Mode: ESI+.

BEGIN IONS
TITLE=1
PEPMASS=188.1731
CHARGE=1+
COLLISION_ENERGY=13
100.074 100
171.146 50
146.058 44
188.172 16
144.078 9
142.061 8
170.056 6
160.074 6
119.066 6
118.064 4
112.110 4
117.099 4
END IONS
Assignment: Likely formula C9H21N3O ([M+H]+, ion C9H22N3O+). Confidence 0.96. It comes off at 1.2 min.
Ranked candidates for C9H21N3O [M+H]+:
  N1-Acetylspermidine, CC(=O)NCCCNCCCCN (23%)
  other (77%)
Peak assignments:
  112.110 C7H14N+ (loss of C2H8N2O)
  100.074 C5H10NO+ (loss of C4H12N2)

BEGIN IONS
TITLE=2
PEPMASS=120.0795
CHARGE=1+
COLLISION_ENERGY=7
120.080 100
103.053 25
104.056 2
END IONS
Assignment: The ion is C8H10N+. Confidence 0.92. It comes off at 1.2 min.
Peak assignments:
  120.080 C8H10N+ precursor
  103.053 C8H7+ (loss of NH3)

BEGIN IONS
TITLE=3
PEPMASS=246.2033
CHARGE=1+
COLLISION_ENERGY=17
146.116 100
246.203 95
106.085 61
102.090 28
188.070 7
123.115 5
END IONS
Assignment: Likely formula C13H27NO3 ([M+H]+, ion C13H28NO3+). Confidence 0.95. It comes off at 5.0 min.
Ranked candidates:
  CC1(C)CC(O)CC(C)(C)N1CCOCCO as [M+H]+ (in silico) (16%)
  CC1(C)CC(O)CC(C)(C)N1C(C)(O)CCO as [M+H]+ (4%)
  CC(C)(O)CON1C(C)(C)CC(O)CC1(C)C as [M+H]+ (4%)
  CC1(C)CC(O)CC(C)(C)[N+]1(CCO)CCO as [M]+ (3%)
  other (73%)
Peak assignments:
  246.203 C13H28NO3+ precursor
  146.116 C7H16NO2+ (loss of C6H12O)
  106.085 C4H12NO2+ (loss of C9H16O)
  102.090 C5H12NO+ (loss of C8H16O2)

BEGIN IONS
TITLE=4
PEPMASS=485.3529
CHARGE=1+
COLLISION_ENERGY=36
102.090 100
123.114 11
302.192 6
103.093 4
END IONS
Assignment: Likely formula C26H48N2O6 ([M+H]+, ion C26H49N2O6+). Likely class: Piperidines. Confidence 0.98. It comes off at 5.4 min.
Ranked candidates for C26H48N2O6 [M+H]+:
  CC1(C)CC(OC(=O)CCC(=O)OC2CC(C)(C)N(CCO)C(C)(C)C2)CC(C)(C)N1CCO (60%)
  CCON1C(C)(C)CC(OC(=O)CCC(=O)OC2CC(C)(C)N(OCC)C(C)(C)C2)CC1(C)C (4%)
  other (36%)
Peak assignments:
  102.090 C5H12NO+

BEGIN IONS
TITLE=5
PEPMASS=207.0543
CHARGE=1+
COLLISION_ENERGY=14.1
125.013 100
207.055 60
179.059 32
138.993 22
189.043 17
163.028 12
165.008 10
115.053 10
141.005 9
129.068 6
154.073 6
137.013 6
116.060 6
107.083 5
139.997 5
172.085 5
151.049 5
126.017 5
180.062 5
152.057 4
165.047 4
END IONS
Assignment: The ion is C12H12ClO+. May be an in-source fragment. Confidence 0.98. It comes off at 5.5 min.
Peak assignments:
  207.055 C12H12ClO+ precursor
  138.993 C7H4ClO+ (loss of C5H8)
  137.013 C8H6Cl+ (loss of C4H6O)
  129.068 C10H9+ (loss of C2H3ClO)
  125.013 C7H6Cl+ (loss of C5H6O)
  115.053 C9H7+ (loss of C3H5ClO)

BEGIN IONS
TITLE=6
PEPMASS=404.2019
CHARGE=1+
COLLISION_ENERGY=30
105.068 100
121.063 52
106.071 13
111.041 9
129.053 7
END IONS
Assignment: Likely formula C22H26O6 ([M+NH4]+, ion C22H30NO6+). Confidence 0.94. It comes off at 5.5 min.
Ranked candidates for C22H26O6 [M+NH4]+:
  Cc1ccc(C2OC3COC(c4ccc(C)cc4)OC3C(C(O)CO)O2)cc1 (47%)
  Cc1ccc(C2OCC(C(O)C(O)C3COC(c4ccc(C)cc4)O3)O2)cc1 (9%)
  Cc1ccccc1C1OC2COC(c3ccccc3C)OC2C(C(O)CO)O1 (4%)
  Cc1ccc(C2OCC(C3OC(c4ccc(C)cc4)OC3C(O)CO)O2)cc1 (3%)
  other (37%)
Peak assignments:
  121.063 C8H9O+
  105.068 C8H9+

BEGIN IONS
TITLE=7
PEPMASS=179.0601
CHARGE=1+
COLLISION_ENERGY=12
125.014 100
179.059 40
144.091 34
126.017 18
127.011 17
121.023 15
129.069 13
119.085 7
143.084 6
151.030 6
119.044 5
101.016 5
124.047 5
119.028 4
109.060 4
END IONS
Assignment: The ion is C11H12Cl+. May be an in-source fragment. Confidence 0.98. It comes off at 5.6 min.
Peak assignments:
  179.059 C11H12Cl+ precursor
  151.030 C9H8Cl+ (loss of C2H4)
  143.084 C11H11+ (loss of HCl)
  129.069 C10H9+ (loss of CH3Cl)
  125.014 C7H6Cl+ (loss of C4H6)
  119.085 C9H11+ (loss of C2HCl)

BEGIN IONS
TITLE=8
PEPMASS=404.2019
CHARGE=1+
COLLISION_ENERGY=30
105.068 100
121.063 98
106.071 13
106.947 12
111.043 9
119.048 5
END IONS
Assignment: Likely formula C22H26O6 ([M+NH4]+, ion C22H30NO6+). Confidence 0.93. It comes off at 5.9 min.
Ranked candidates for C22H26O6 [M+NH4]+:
  Cc1ccc(C2OC3COC(c4ccc(C)cc4)OC3C(C(O)CO)O2)cc1 (47%)
  Cc1ccc(C2OCC(C(O)C(O)C3COC(c4ccc(C)cc4)O3)O2)cc1 (9%)
  Cc1ccccc1C1OC2COC(c3ccccc3C)OC2C(C(O)CO)O1 (4%)
  Cc1ccc(C2OCC(C3OC(c4ccc(C)cc4)OC3C(O)CO)O2)cc1 (3%)
  other (37%)
Peak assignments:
  121.063 C8H9O+
  119.048 C8H7O+
  111.043 C6H7O2+
  105.068 C8H9+

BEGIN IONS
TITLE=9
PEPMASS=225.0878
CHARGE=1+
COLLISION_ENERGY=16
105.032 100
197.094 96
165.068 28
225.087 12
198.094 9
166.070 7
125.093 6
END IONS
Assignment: The ion is C15H13O2+. Confidence 1.00. It comes off at 5.9 min.
Ranked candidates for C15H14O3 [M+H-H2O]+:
  methyl 2-hydroxy-2,2-diphenylacetate, COC(=O)C(O)(c1ccccc1)c1ccccc1 (49%)
  other (51%)
Peak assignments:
  225.087 C15H13O2+ precursor
  197.094 C14H13O+ (loss of CO)
  165.068 C13H9+ (loss of C2H4O2)
  105.032 C7H5O+ (loss of C8H8O)

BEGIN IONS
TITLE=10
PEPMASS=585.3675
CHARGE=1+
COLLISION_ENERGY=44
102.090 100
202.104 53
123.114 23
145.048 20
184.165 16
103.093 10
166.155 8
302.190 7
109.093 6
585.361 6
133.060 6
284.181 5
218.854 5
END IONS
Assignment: No confident match or formula. It comes off at 6.0 min.

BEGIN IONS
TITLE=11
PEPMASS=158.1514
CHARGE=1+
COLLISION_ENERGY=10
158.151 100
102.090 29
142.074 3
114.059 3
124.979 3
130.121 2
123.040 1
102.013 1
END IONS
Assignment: Unassigned. It comes off at 6.3 min.

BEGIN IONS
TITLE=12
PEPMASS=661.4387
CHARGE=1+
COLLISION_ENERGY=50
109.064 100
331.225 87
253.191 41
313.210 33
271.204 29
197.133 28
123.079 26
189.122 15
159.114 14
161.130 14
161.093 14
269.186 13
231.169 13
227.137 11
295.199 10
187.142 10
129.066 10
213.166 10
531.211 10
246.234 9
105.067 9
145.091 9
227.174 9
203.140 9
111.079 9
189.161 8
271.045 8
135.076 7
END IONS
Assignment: The ion is C42H61O6+. Likely class: Steroids and steroid derivatives. This ion alone may not settle the call. Confidence 0.91. It comes off at 6.4 min.
Peak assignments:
  331.225 C21H31O3+
  271.204 C19H27O+
  269.186 C19H25O+
  203.140 C14H19O+
  189.161 C14H21+
  123.079 C8H11O+
  111.079 C7H11O+
  109.064 C7H9O+

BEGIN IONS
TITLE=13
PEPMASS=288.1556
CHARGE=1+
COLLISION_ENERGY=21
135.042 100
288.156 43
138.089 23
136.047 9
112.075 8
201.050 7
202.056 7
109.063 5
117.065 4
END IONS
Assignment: No confident match or formula. It comes off at 6.7 min.

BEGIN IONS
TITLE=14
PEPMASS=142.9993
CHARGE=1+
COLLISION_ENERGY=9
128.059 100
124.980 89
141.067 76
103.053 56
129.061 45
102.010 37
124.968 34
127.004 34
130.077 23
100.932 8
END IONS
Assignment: Unassigned. It comes off at 6.8 min.

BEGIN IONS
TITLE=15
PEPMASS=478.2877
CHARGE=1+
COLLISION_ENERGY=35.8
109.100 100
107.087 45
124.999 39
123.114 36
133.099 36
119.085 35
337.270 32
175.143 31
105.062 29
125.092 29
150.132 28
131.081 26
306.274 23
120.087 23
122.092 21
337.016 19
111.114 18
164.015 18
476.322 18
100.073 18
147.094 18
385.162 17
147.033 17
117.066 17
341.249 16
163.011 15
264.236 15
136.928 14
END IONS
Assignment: Lipid: LPE 18:2 (C23H44NO7P, [M+H]+). It comes off at 8.3 min.
Peak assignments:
  337.270 C21H37O3+ (loss of C2H8NO4P)
  133.099 C10H13+
  119.085 C9H11+
  109.100 C8H13+

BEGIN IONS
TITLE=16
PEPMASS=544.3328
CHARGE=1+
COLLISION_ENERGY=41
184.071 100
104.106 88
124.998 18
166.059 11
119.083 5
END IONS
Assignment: The ion is C26H52NNaO7P+. Likely class: Glycerophospholipids. This ion alone may not settle the call. Confidence 0.96. It comes off at 9.0 min.
Peak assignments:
  104.106 C5H14NO+

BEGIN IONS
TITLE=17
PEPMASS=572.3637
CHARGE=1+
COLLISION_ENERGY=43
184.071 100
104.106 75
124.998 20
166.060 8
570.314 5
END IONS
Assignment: Fragments are those of a lysophosphatidylcholine. Mass fits LPC 22:4, C30H54NO7P, as [M+H]+. It comes off at 9.5 min.
Peak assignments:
  184.071 C9H12O4+•
  124.998 C2H6O4P+
  104.106 C5H14NO+

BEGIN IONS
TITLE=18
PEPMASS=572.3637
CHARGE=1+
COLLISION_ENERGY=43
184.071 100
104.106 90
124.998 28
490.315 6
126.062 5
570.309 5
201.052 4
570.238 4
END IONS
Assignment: Lipid LPC 22:4 (C30H54NO7P, [M+H]+); chains and positions are not fixed. Confidence 0.94. It comes off at 9.7 min.
Peak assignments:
  201.052 C12H9O3+
  184.071 C5H15NO4P+
  124.998 C2H6O4P+
  104.106 C5H14NO+

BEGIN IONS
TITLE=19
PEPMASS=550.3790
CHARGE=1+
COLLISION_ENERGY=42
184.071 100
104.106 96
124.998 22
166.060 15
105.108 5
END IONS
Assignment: Lipid LPC 20:1 (C28H56NO7P, [M+H]+); chains and positions are not fixed. Confidence 0.96. It comes off at 9.7 min.
Peak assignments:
  184.071 C5H15NO4P+
  166.060 C9H10O3+•
  124.998 C2H6O4P+
  104.106 C5H14NO+

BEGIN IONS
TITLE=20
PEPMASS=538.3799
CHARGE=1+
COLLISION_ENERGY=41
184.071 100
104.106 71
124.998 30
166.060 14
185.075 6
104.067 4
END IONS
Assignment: Level 3: LPC 19:0 | C27H56NO7P | [M+H]+. It comes off at 9.9 min.
Peak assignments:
  184.071 C5H15NO4P+
  166.060 C9H10O3+•
  124.998 C2H6O4P+
  104.106 C5H14NO+

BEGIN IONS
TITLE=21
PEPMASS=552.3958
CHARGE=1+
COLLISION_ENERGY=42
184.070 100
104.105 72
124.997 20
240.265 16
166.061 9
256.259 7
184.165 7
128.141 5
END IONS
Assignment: LPC 20:0, C28H58NO7P, [M+H]+; lysophosphatidylcholine by its class-specific fragments. It comes off at 10.1 min.
Peak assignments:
  240.265 C16H34N+
  166.061 C5H13NO3P+
  104.105 C5H14NO+

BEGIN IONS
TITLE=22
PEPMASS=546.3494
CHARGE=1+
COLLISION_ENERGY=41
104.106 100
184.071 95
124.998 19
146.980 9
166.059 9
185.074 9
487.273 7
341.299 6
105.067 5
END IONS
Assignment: The ion is C26H54NNaO7P+. Likely class: Glycerophospholipids. This ion alone may not settle the call. Confidence 0.98. It comes off at 10.4 min.
Peak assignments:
  487.273 C23H45NaO7P+ (loss of C3H9N)
  146.980 C2H5NaO4P+
  104.106 C5H14NO+

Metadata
Sample origin: Homo sapiens
MS platform: Agilent 6550 QTOF
Sample: method: RPLC positive mode; material: follicular fluid; sample source: Follicular fluid; fertility status: Control
Data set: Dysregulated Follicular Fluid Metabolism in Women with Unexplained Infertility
